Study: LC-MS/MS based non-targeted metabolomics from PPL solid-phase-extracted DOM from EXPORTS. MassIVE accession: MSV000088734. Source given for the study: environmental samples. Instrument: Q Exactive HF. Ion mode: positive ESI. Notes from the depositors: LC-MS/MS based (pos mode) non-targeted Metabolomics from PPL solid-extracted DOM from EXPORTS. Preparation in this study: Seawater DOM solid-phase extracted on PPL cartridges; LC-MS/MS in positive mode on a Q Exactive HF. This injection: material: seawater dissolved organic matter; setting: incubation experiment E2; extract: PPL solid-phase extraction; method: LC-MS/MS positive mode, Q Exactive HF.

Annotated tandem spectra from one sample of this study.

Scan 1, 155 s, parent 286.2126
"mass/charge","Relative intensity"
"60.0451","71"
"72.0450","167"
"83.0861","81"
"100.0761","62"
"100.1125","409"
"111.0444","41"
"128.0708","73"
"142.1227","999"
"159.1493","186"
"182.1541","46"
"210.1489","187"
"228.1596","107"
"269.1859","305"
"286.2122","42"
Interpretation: Composition C14H28N3O3+; not identified further.
Peaks: m/z 60.0451 C2H6NO+; m/z 72.0450 C3H6NO+; m/z 83.0861 C6H11+; m/z 100.0761 C5H10NO+ loss of C9H18N2O2; m/z 100.1125 C6H14N+ loss of C8H14N2O3; m/z 111.0444 C6H7O2+ loss of C8H21N3O; m/z 128.0708 C6H10NO2+ loss of C8H18N2O; m/z 142.1227 C8H16NO+ loss of C6H12N2O2; m/z 159.1493 C8H19N2O+ loss of C6H9NO2; m/z 182.1541 C11H20NO+ loss of C3H8N2O2; m/z 210.1489 C12H20NO2+ loss of C2H8N2O; m/z 228.1596 C12H22NO3+ loss of C2H6N2; m/z 269.1859 C14H25N2O3+ loss of NH3; m/z 286.2122 C14H28N3O3+ precursor

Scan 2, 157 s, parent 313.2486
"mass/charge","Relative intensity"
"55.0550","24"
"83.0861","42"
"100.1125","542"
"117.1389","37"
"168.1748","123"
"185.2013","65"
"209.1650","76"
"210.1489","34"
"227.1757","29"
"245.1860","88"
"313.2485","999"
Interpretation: C17H33N2O3+; most likely C17H32N2O3 as [M+H]+. No structure assigned. Likely class: Fatty Acyls.
Candidates for C17H32N2O3 [M+H]+, with the chance of each: O=C(O)CCCCC(=O)NCCCCCCNC1CCCC1 (in silico) 0.17; other 0.83
Peaks: m/z 55.0550 C4H7+; m/z 83.0861 C6H11+; m/z 100.1125 C6H14N+; m/z 117.1389 C6H17N2+ loss of C11H16O3; m/z 168.1748 C11H22N+ loss of C6H11NO3; m/z 185.2013 C11H25N2+ loss of C6H8O3; m/z 209.1650 C12H21N2O+ loss of C5H12O2; m/z 210.1489 C12H20NO2+ loss of C5H13NO; m/z 227.1757 C12H23N2O2+ loss of C5H10O; m/z 245.1860 C12H25N2O3+ loss of C5H8; m/z 313.2485 C17H33N2O3+ precursor

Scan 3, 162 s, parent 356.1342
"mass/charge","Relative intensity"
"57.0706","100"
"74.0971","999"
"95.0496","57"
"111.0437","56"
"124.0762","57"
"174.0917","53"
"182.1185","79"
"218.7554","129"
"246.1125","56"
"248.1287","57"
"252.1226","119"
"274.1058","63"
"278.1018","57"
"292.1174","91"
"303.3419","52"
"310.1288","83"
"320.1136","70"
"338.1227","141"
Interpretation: Composition C16H22NO8+; not identified further.
Peaks: m/z 57.0706 C4H9+; m/z 74.0971 C4H12N+; m/z 95.0496 C6H7O+; m/z 111.0437 C6H7O2+; m/z 124.0762 C7H10NO+; m/z 174.0917 C11H12NO+ loss of C5H10O7; m/z 182.1185 C10H16NO2+ loss of C6H6O6; m/z 246.1125 C14H16NO3+ loss of C2H6O5; m/z 248.1287 C14H18NO3+ loss of C2H4O5; m/z 310.1288 C15H20NO6+ loss of CH2O2; m/z 320.1136 C16H18NO6+ loss of 2 H2O

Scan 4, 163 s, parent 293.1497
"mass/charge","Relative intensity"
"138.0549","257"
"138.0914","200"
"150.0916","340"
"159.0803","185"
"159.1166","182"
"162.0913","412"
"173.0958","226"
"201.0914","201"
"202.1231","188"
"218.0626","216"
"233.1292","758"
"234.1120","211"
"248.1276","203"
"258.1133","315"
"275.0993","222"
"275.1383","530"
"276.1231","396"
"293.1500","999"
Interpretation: Composition C15H21N2O4+; not identified further.
Candidates for C15H20N2O4 [M+H]+, with the chance of each: Bripiodionen, CC(C)C1OC(=C2C(=O)C(CC(N)=O)N=C2O)C=CC1C 0.11; Epiderstatin, CC1CC(C)C(O)=NC1=CC(=O)CC1CC(=O)N=C(O)C1 0.11; other 0.78
Peaks: m/z 138.0549 C7H8NO2+ loss of C8H13NO2; m/z 138.0914 C8H12NO+ loss of C7H9NO3; m/z 150.0916 C9H12NO+ loss of C6H9NO3; m/z 159.0803 C11H11O+ loss of C4H10N2O3; m/z 159.1166 C12H15+ loss of C3H6N2O4; m/z 162.0913 C10H12NO+ loss of C5H9NO3; m/z 173.0958 C12H13O+ loss of C3H8N2O3; m/z 201.0914 C13H13O2+ loss of C2H8N2O2; m/z 202.1231 C13H16NO+ loss of C2H5NO3; m/z 233.1292 C13H17N2O2+ loss of C2H4O2; m/z 258.1133 C15H16NO3+ loss of H2O + NH3; m/z 276.1231 C15H18NO4+ loss of NH3; m/z 293.1500 C15H21N2O4+ precursor

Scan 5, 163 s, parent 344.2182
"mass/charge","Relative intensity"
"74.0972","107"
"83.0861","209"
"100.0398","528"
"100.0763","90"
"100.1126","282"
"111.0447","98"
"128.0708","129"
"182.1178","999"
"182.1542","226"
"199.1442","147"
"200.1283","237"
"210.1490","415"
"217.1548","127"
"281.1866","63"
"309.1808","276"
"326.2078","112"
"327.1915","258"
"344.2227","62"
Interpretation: C16H30N3O5+; most likely C16H29N3O5 as [M+H]+. No structure assigned.
Peaks: m/z 74.0972 C4H12N+; m/z 83.0861 C6H11+; m/z 100.0398 C4H6NO2+; m/z 100.0763 C5H10NO+; m/z 100.1126 C6H14N+; m/z 111.0447 C6H7O2+; m/z 128.0708 C6H10NO2+; m/z 182.1178 C10H16NO2+ loss of C6H14N2O3; m/z 182.1542 C11H20NO+ loss of C5H10N2O4; m/z 199.1442 C10H19N2O2+ loss of C6H11NO3; m/z 200.1283 C10H18NO3+ loss of C6H12N2O2; m/z 210.1490 C12H20NO2+ loss of C4H10N2O3; m/z 217.1548 C10H21N2O3+ loss of C6H9NO2; m/z 281.1866 C15H25N2O3+ loss of CH5NO2; m/z 326.2078 C16H28N3O4+ loss of H2O; m/z 327.1915 C16H27N2O5+ loss of NH3; m/z 344.2227 C16H30N3O5+ precursor

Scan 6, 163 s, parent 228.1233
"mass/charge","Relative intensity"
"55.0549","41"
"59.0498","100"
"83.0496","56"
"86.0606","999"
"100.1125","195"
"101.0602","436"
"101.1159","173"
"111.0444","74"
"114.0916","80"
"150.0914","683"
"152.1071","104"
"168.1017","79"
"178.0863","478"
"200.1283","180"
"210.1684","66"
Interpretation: Composition C11H18NO4+; not identified further.
Peaks: m/z 55.0549 C4H7+ loss of C7H11NO4; m/z 59.0498 C3H7O+ loss of C8H11NO3; m/z 83.0496 C5H7O+ loss of C6H11NO3; m/z 86.0606 C4H8NO+ loss of C7H10O3; m/z 100.1125 C6H14N+ loss of C5H4O4; m/z 101.0602 C5H9O2+ loss of C6H9NO2; m/z 111.0444 C6H7O2+ loss of C5H11NO2; m/z 114.0916 C6H12NO+ loss of C5H6O3; m/z 150.0914 C9H12NO+ loss of C2H6O3; m/z 152.1071 C9H14NO+ loss of C2H4O3; m/z 168.1017 C9H14NO2+ loss of C2H4O2; m/z 178.0863 C10H12NO2+ loss of CH6O2; m/z 200.1283 C10H18NO3+ loss of CO

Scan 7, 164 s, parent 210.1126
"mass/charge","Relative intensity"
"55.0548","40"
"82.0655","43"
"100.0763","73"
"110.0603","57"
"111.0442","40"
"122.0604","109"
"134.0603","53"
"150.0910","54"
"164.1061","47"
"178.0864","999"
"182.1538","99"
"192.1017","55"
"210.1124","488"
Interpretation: Composition C11H16NO3+; not identified further.
Peaks: m/z 55.0548 C4H7+ loss of C7H9NO3; m/z 82.0655 C5H8N+ loss of C6H8O3; m/z 100.0763 C5H10NO+ loss of C6H6O2; m/z 110.0603 C6H8NO+ loss of C5H8O2; m/z 111.0442 C6H7O2+ loss of C5H9NO; m/z 122.0604 C7H8NO+ loss of C4H8O2; m/z 134.0603 C8H8NO+ loss of C3H8O2; m/z 150.0910 C9H12NO+ loss of C2H4O2; m/z 178.0864 C10H12NO2+ loss of CH4O; m/z 192.1017 C11H14NO2+ loss of H2O; m/z 210.1124 C11H16NO3+ precursor

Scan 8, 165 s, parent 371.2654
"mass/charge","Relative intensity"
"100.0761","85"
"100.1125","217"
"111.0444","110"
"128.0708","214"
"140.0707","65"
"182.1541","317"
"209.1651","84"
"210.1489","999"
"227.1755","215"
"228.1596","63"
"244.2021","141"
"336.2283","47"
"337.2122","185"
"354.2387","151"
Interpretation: Composition C18H35N4O4+; not identified further.
Peaks: m/z 100.0761 C5H10NO+; m/z 100.1125 C6H14N+; m/z 111.0444 C6H7O2+; m/z 128.0708 C6H10NO2+; m/z 140.0707 C7H10NO2+; m/z 182.1541 C11H20NO+ loss of C7H15N3O3; m/z 209.1651 C12H21N2O+ loss of C6H14N2O3; m/z 210.1489 C12H20NO2+ loss of C6H15N3O2; m/z 227.1755 C12H23N2O2+ loss of C6H12N2O2; m/z 228.1596 C12H22NO3+ loss of C6H13N3O; m/z 244.2021 C12H26N3O2+ loss of C6H9NO2; m/z 336.2283 C18H30N3O3+ loss of H2O + NH3; m/z 354.2387 C18H32N3O4+ loss of NH3

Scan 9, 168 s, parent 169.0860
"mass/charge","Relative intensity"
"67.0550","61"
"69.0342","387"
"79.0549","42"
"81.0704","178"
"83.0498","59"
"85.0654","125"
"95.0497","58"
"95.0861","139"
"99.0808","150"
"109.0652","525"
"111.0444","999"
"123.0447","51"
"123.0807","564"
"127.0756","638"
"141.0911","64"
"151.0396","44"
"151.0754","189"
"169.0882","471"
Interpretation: Composition C9H13O3+; not identified further.
Candidates for C9H12O3 [M+H]+, with the chance of each: 3-methyl-2-(3-oxobutyl)-2H-furan-5-one, CC(=O)CCC1OC(=O)C=C1C 0.18; Epoxyoxophorone, CC1(C)CC(=O)C2OC2(C)C1=O 0.04; 2-(3-oxobutyl)cyclopentane-1,3-dione, CC(=O)CCC1C(=O)CCC1=O 0.03; CC(=O)CCC1=C(C)COC1=O (in silico) 0.03; other 0.72
Peaks: m/z 67.0550 C5H7+ loss of C4H6O3; m/z 69.0342 C4H5O+ loss of C5H8O2; m/z 79.0549 C6H7+ loss of C3H6O3; m/z 81.0704 C6H9+ loss of C3H4O3; m/z 83.0498 C5H7O+ loss of C4H6O2; m/z 85.0654 C5H9O+ loss of C4H4O2; m/z 95.0497 C6H7O+ loss of C3H6O2; m/z 95.0861 C7H11+ loss of C2H2O3; m/z 99.0808 C6H11O+ loss of C3H2O2; m/z 109.0652 C7H9O+ loss of C2H4O2; m/z 111.0444 C6H7O2+ loss of C3H6O; m/z 123.0447 C7H7O2+ loss of C2H6O; m/z 123.0807 C8H11O+ loss of CH2O2; m/z 127.0756 C7H11O2+ loss of C2H2O; m/z 141.0911 C8H13O2+ loss of CO; m/z 151.0754 C9H11O2+ loss of H2O; m/z 169.0882 C9H13O3+ precursor

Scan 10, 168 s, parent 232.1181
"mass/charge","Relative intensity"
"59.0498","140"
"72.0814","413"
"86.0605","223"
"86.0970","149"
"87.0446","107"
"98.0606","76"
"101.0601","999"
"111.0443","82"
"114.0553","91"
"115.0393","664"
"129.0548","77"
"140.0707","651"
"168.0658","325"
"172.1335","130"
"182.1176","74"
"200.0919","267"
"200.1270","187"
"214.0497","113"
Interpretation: C10H18NO5+; most likely C10H17NO5 as [M+H]+. No structure assigned. Likely class: Carboxylic acids and derivatives.
Peaks: m/z 59.0498 C3H7O+ loss of C7H11NO4; m/z 72.0814 C4H10N+ loss of C6H8O5; m/z 86.0605 C4H8NO+ loss of C6H10O4; m/z 86.0970 C5H12N+ loss of C5H6O5; m/z 87.0446 C4H7O2+ loss of C6H11NO3; m/z 98.0606 C5H8NO+ loss of C5H10O4; m/z 101.0601 C5H9O2+ loss of C5H9NO3; m/z 111.0443 C6H7O2+ loss of C4H11NO3; m/z 114.0553 C5H8NO2+ loss of C5H10O3; m/z 115.0393 C5H7O3+ loss of C5H11NO2; m/z 129.0548 C6H9O3+ loss of C4H9NO2; m/z 140.0707 C7H10NO2+ loss of C3H8O3; m/z 168.0658 C8H10NO3+ loss of C2H8O2; m/z 200.0919 C9H14NO4+ loss of CH4O

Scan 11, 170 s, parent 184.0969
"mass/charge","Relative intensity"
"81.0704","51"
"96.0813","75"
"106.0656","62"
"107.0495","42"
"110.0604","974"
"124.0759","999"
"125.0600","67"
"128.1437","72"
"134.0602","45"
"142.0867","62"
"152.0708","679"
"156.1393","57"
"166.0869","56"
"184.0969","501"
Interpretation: C9H14NO3+; most likely C9H13NO3 as [M+H]+. No structure assigned.
Peaks: m/z 81.0704 C6H9+ loss of C3H5NO3; m/z 96.0813 C6H10N+ loss of C3H4O3; m/z 106.0656 C7H8N+ loss of C2H6O3; m/z 107.0495 C7H7O+ loss of C2H7NO2; m/z 110.0604 C6H8NO+ loss of C3H6O2; m/z 124.0759 C7H10NO+ loss of C2H4O2; m/z 125.0600 C7H9O2+ loss of C2H5NO; m/z 134.0602 C8H8NO+ loss of CH6O2; m/z 142.0867 C7H12NO2+ loss of C2H2O; m/z 152.0708 C8H10NO2+ loss of CH4O; m/z 166.0869 C9H12NO2+ loss of H2O; m/z 184.0969 C9H14NO3+ precursor

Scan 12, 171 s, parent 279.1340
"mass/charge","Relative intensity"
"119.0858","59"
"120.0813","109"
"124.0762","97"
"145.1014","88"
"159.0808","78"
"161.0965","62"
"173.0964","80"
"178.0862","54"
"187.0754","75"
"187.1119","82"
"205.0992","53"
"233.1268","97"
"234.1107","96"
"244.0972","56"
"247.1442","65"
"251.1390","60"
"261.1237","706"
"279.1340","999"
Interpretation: C14H19N2O4+; most likely C14H18N2O4 as [M+H]+. No structure assigned.
Peaks: m/z 119.0858 C9H11+ loss of C5H8N2O4; m/z 120.0813 C8H10N+ loss of C6H9NO4; m/z 124.0762 C7H10NO+ loss of C7H9NO3; m/z 145.1014 C11H13+ loss of C3H6N2O4; m/z 159.0808 C11H11O+ loss of C3H8N2O3; m/z 161.0965 C11H13O+ loss of C3H6N2O3; m/z 173.0964 C12H13O+ loss of C2H6N2O3; m/z 178.0862 C10H12NO2+ loss of C4H7NO2; m/z 187.0754 C12H11O2+ loss of C2H8N2O2; m/z 187.1119 C13H15O+ loss of CH4N2O3; m/z 244.0972 C14H14NO3+ loss of H2O + NH3; m/z 251.1390 C13H19N2O3+ loss of CO; m/z 261.1237 C14H17N2O3+ loss of H2O; m/z 279.1340 C14H19N2O4+ precursor

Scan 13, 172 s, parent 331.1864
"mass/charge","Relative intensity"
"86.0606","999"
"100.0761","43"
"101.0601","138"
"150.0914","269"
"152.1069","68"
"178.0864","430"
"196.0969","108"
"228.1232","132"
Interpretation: C15H27N2O6+; most likely C15H26N2O6 as [M+H]+. No structure assigned. Likely class: Carboxylic acids and derivatives.
Candidates for C15H26N2O6 [M+H]+, with the chance of each: O=C(O)CCCNC(=O)CCCCCC(=O)NCCCC(=O)O 0.10; other 0.90
Peaks: m/z 86.0606 C4H8NO+; m/z 100.0761 C5H10NO+; m/z 101.0601 C5H9O2+; m/z 150.0914 C9H12NO+ loss of C6H15NO5; m/z 152.1069 C9H14NO+ loss of C6H13NO5; m/z 178.0864 C10H12NO2+ loss of C5H15NO4; m/z 196.0969 C10H14NO3+ loss of C5H13NO3; m/z 228.1232 C11H18NO4+ loss of C4H9NO2

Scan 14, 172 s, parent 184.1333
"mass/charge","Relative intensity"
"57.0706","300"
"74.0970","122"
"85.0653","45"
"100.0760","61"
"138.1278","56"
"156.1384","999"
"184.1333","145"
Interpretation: Composition C10H18NO2+; not identified further.
Peaks: m/z 57.0706 C4H9+ loss of C6H9NO2; m/z 74.0970 C4H12N+ loss of C6H6O2; m/z 85.0653 C5H9O+ loss of C5H9NO; m/z 100.0760 C5H10NO+ loss of C5H8O; m/z 138.1278 C9H16N+ loss of CH2O2; m/z 156.1384 C9H18NO+ loss of CO; m/z 184.1333 C10H18NO2+ precursor

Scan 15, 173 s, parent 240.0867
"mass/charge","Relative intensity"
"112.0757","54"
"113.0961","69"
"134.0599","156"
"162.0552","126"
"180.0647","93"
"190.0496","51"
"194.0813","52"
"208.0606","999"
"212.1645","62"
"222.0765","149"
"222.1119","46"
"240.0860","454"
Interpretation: C11H14NO5+; most likely C11H13NO5 as [M+H]+. No structure assigned.
Peaks: m/z 112.0757 C6H10NO+ loss of C5H4O4; m/z 134.0599 C8H8NO+ loss of C3H6O4; m/z 162.0552 C9H8NO2+ loss of C2H6O3; m/z 190.0496 C10H8NO3+ loss of CH6O2; m/z 194.0813 C10H12NO3+ loss of CH2O2; m/z 208.0606 C10H10NO4+ loss of CH4O; m/z 222.0765 C11H12NO4+ loss of H2O; m/z 240.0860 C11H14NO5+ precursor

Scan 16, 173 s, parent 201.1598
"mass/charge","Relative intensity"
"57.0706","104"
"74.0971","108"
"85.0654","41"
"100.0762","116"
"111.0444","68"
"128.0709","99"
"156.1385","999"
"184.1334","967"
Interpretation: Composition C10H21N2O2+; not identified further. Likely class: Fatty Acyls.
Peaks: m/z 57.0706 C4H9+ loss of C6H12N2O2; m/z 74.0971 C4H12N+ loss of C6H9NO2; m/z 85.0654 C5H9O+ loss of C5H12N2O; m/z 100.0762 C5H10NO+ loss of C5H11NO; m/z 128.0709 C6H10NO2+ loss of C4H11N; m/z 156.1385 C9H18NO+ loss of CH3NO; m/z 184.1334 C10H18NO2+ loss of NH3

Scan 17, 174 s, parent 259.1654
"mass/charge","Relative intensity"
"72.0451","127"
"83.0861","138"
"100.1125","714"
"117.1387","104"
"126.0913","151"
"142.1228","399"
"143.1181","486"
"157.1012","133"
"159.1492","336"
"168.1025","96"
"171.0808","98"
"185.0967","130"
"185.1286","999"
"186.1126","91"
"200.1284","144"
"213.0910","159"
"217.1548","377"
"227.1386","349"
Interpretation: C12H23N2O4+; most likely C12H22N2O4 as [M+H]+. No structure assigned. Likely class: Carboxylic acids and derivatives.
Peaks: m/z 72.0451 C3H6NO+ loss of C9H17NO3; m/z 83.0861 C6H11+ loss of C6H12N2O4; m/z 100.1125 C6H14N+ loss of C6H9NO4; m/z 117.1387 C6H17N2+ loss of C6H6O4; m/z 126.0913 C7H12NO+ loss of C5H11NO3; m/z 142.1228 C8H16NO+ loss of C4H7NO3; m/z 143.1181 C7H15N2O+ loss of C5H8O3; m/z 159.1492 C8H19N2O+ loss of C4H4O3; m/z 168.1025 C9H14NO2+ loss of C3H9NO2; m/z 185.1286 C9H17N2O2+ loss of C3H6O2; m/z 186.1126 C9H16NO3+ loss of C3H7NO; m/z 200.1284 C10H18NO3+ loss of C2H5NO; m/z 217.1548 C10H21N2O3+ loss of C2H2O

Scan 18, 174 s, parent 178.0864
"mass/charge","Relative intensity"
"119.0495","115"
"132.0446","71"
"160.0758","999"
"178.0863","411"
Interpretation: Composition C10H12NO2+; not identified further.
Peaks: m/z 119.0495 C8H7O+ loss of C2H5NO; m/z 132.0446 C8H6NO+ loss of C2H6O; m/z 160.0758 C10H10NO+ loss of H2O; m/z 178.0863 C10H12NO2+ precursor

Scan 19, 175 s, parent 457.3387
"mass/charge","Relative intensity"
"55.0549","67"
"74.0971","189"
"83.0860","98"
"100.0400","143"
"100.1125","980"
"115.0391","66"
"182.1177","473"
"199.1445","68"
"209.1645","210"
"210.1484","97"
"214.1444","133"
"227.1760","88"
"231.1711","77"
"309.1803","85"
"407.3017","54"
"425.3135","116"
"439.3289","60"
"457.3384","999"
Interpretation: C23H45N4O5+; most likely C23H44N4O5 as [M+H]+. No structure assigned.
Candidates for C23H44N4O5 [M+H]+, with the chance of each: COC(=O)CCC(=O)NCCCCCCNC(=O)CCCCC(=O)NCCCCCCN (in silico) 0.16; other 0.84
Peaks: m/z 55.0549 C4H7+; m/z 74.0971 C4H12N+; m/z 83.0860 C6H11+; m/z 100.0400 C4H6NO2+; m/z 100.1125 C6H14N+; m/z 115.0391 C5H7O3+; m/z 182.1177 C10H16NO2+; m/z 199.1445 C10H19N2O2+; m/z 209.1645 C12H21N2O+; m/z 214.1444 C11H20NO3+; m/z 227.1760 C12H23N2O2+; m/z 231.1711 C11H23N2O3+; m/z 407.3017 C22H39N4O3+ loss of CH6O2; m/z 425.3135 C22H41N4O4+ loss of CH4O; m/z 439.3289 C23H43N4O4+ loss of H2O; m/z 457.3384 C23H45N4O5+ precursor

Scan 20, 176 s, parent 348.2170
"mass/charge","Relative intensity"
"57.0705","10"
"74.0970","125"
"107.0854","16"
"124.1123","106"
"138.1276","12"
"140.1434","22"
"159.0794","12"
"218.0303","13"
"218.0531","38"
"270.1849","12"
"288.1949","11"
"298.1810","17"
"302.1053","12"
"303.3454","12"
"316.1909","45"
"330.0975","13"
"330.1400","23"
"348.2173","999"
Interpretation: Composition C20H30NO4+; not identified further.
Peaks: m/z 57.0705 C4H9+; m/z 74.0970 C4H12N+; m/z 107.0854 C8H11+; m/z 124.1123 C8H14N+; m/z 138.1276 C9H16N+; m/z 140.1434 C9H18N+; m/z 298.1810 C19H24NO2+ loss of CH6O2; m/z 316.1909 C19H26NO3+ loss of CH4O; m/z 348.2173 C20H30NO4+ precursor

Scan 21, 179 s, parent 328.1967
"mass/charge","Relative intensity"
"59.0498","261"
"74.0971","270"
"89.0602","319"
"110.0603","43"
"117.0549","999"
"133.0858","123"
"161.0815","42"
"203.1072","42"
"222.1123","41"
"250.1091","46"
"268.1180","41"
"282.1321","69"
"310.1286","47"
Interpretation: Composition C13H30NO8+; not identified further. Likely class: Carboxylic acids and derivatives.
Peaks: m/z 59.0498 C3H7O+; m/z 89.0602 C4H9O2+; m/z 117.0549 C5H9O3+; m/z 133.0858 C6H13O3+ loss of C7H17NO5; m/z 161.0815 C7H13O4+ loss of C6H17NO4

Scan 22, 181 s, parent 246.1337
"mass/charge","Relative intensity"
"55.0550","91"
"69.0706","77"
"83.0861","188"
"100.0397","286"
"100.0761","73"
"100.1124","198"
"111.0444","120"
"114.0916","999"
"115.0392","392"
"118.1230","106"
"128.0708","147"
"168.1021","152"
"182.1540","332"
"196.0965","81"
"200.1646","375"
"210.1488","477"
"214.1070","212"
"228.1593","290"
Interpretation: C11H20NO5+; most likely C11H19NO5 as [M+H]+. No structure assigned.
Peaks: m/z 55.0550 C4H7+ loss of C7H13NO5; m/z 69.0706 C5H9+ loss of C6H11NO5; m/z 83.0861 C6H11+ loss of C5H9NO5; m/z 100.0397 C4H6NO2+ loss of C7H14O3; m/z 100.0761 C5H10NO+ loss of C6H10O4; m/z 100.1124 C6H14N+ loss of C5H6O5; m/z 111.0444 C6H7O2+ loss of C5H13NO3; m/z 114.0916 C6H12NO+ loss of C5H8O4; m/z 115.0392 C5H7O3+ loss of C6H13NO2; m/z 118.1230 C6H16NO+ loss of C5H4O4; m/z 128.0708 C6H10NO2+ loss of C5H10O3; m/z 168.1021 C9H14NO2+ loss of C2H6O3; m/z 196.0965 C10H14NO3+ loss of CH6O2

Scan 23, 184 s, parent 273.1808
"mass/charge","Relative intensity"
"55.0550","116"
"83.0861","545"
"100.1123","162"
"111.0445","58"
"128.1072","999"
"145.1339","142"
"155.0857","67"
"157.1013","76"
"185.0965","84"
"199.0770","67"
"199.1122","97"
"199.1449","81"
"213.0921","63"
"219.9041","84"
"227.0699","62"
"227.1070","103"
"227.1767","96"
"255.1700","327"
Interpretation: C13H25N2O4+; most likely C13H24N2O4 as [M+H]+. No structure assigned.
Peaks: m/z 55.0550 C4H7+; m/z 83.0861 C6H11+ loss of C7H14N2O4; m/z 100.1123 C6H14N+ loss of C7H11NO4; m/z 111.0445 C6H7O2+ loss of C7H18N2O2; m/z 128.1072 C7H14NO+ loss of C6H11NO3; m/z 145.1339 C7H17N2O+ loss of C6H8O3; m/z 155.0857 C12H11+ loss of CH14N2O4; m/z 157.1013 C12H13+ loss of CH12N2O4; m/z 199.1449 C10H19N2O2+ loss of C3H6O2; m/z 227.1767 C12H23N2O2+ loss of CH2O2

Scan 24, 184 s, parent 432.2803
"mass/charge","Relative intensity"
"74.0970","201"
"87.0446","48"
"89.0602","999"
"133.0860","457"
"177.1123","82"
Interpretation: Composition C18H42NO10+; not identified further. Likely class: Organooxygen compounds.
Peaks: m/z 87.0446 C4H7O2+; m/z 89.0602 C4H9O2+; m/z 133.0860 C6H13O3+; m/z 177.1123 C8H17O4+

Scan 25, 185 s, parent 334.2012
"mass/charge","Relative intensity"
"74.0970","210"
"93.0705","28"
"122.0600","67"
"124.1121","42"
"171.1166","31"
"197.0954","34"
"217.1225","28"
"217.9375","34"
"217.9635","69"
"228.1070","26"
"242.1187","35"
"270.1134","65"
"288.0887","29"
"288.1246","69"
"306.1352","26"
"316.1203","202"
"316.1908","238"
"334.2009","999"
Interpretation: Composition C19H28NO4+; not identified further.
Candidates for C19H27NO4 [M+H]+, with the chance of each: Drotebanol, COc1ccc2c(c1OC)C13CCN(C)C(C2)C1(O)CCC(O)C3 0.32; other 0.68
Peaks: m/z 74.0970 C4H12N+; m/z 93.0705 C7H9+; m/z 122.0600 C7H8NO+; m/z 124.1121 C8H14N+; m/z 171.1166 C13H15+ loss of C6H13NO4; m/z 217.1225 C14H17O2+ loss of C5H11NO2; m/z 316.1908 C19H26NO3+ loss of H2O; m/z 334.2009 C19H28NO4+ precursor

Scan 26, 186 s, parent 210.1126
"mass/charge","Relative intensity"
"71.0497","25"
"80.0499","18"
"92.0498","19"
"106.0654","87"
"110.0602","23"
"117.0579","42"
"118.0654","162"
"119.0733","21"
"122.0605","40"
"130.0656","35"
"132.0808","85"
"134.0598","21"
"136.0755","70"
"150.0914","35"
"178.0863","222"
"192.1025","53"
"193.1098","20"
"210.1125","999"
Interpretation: C11H16NO3+; most likely C11H15NO3 as [M+H]+. No structure assigned.
Candidates for C11H15NO3 [M+H]+, with the chance of each: methyl 5-(1-oxidopyridin-1-ium-3-yl)pentanoate, COC(=O)CCCCc1ccc[n+]([O-])c1 0.30; other 0.70
Peaks: m/z 71.0497 C4H7O+ loss of C7H9NO2; m/z 80.0499 C5H6N+ loss of C6H10O3; m/z 92.0498 C6H6N+ loss of C5H10O3; m/z 106.0654 C7H8N+ loss of C4H8O3; m/z 110.0602 C6H8NO+ loss of C5H8O2; m/z 117.0579 C8H7N+•; m/z 118.0654 C8H8N+ loss of C3H8O3; m/z 122.0605 C7H8NO+ loss of C4H8O2; m/z 130.0656 C9H8N+ loss of C2H8O3; m/z 132.0808 C9H10N+ loss of C2H6O3; m/z 134.0598 C8H8NO+ loss of C3H8O2; m/z 136.0755 C8H10NO+ loss of C3H6O2; m/z 150.0914 C9H12NO+ loss of C2H4O2; m/z 178.0863 C10H12NO2+ loss of CH4O; m/z 192.1025 C11H14NO2+ loss of H2O; m/z 210.1125 C11H16NO3+ precursor

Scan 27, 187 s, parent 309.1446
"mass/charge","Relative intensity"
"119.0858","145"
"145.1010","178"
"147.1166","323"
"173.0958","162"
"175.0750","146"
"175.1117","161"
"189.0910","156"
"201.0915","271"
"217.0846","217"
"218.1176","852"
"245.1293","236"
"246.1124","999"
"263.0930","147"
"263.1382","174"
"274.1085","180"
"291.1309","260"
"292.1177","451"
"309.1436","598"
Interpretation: Composition C15H21N2O5+; not identified further.
Peaks: m/z 119.0858 C9H11+ loss of C6H10N2O5; m/z 145.1010 C11H13+ loss of C4H8N2O5; m/z 147.1166 C11H15+ loss of C4H6N2O5; m/z 173.0958 C12H13O+ loss of C3H8N2O4; m/z 175.0750 C11H11O2+ loss of C4H10N2O3; m/z 175.1117 C12H15O+ loss of C3H6N2O4; m/z 189.0910 C12H13O2+ loss of C3H8N2O3; m/z 201.0915 C13H13O2+ loss of C2H8N2O3; m/z 218.1176 C13H16NO2+ loss of C2H5NO3; m/z 245.1293 C14H17N2O2+ loss of CH2O2 + H2O; m/z 246.1124 C14H16NO3+ loss of CH5NO2; m/z 263.0930 C14H15O5+ loss of CH6N2; m/z 274.1085 C15H16NO4+ loss of H2O + NH3; m/z 309.1436 C15H21N2O5+ precursor

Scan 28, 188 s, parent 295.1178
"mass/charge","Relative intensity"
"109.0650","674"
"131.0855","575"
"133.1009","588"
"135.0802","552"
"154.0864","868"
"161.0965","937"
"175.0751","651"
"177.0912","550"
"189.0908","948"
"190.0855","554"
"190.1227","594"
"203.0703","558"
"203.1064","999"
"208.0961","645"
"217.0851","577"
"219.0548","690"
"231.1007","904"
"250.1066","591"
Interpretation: C15H19O6+; most likely C15H18O6 as [M+H]+. No structure assigned.
Peaks: m/z 109.0650 C7H9O+ loss of C8H10O5; m/z 131.0855 C10H11+ loss of C5H8O6; m/z 133.1009 C10H13+ loss of C5H6O6; m/z 135.0802 C9H11O+ loss of C6H8O5; m/z 161.0965 C11H13O+ loss of C4H6O5; m/z 175.0751 C11H11O2+ loss of C4H8O4; m/z 177.0912 C11H13O2+ loss of C4H6O4; m/z 189.0908 C12H13O2+ loss of C3H6O4; m/z 203.0703 C12H11O3+ loss of C3H8O3; m/z 203.1064 C13H15O2+ loss of C2H4O4

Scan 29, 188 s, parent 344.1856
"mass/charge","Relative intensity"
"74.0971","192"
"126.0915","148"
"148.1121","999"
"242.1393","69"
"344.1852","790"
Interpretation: Composition C20H26NO4+; not identified further.
Peaks: m/z 74.0971 C4H12N+; m/z 126.0915 C7H12NO+; m/z 148.1121 C10H14N+ loss of C10H12O4; m/z 242.1393 C12H20NO4+ loss of C8H6; m/z 344.1852 C20H26NO4+ precursor
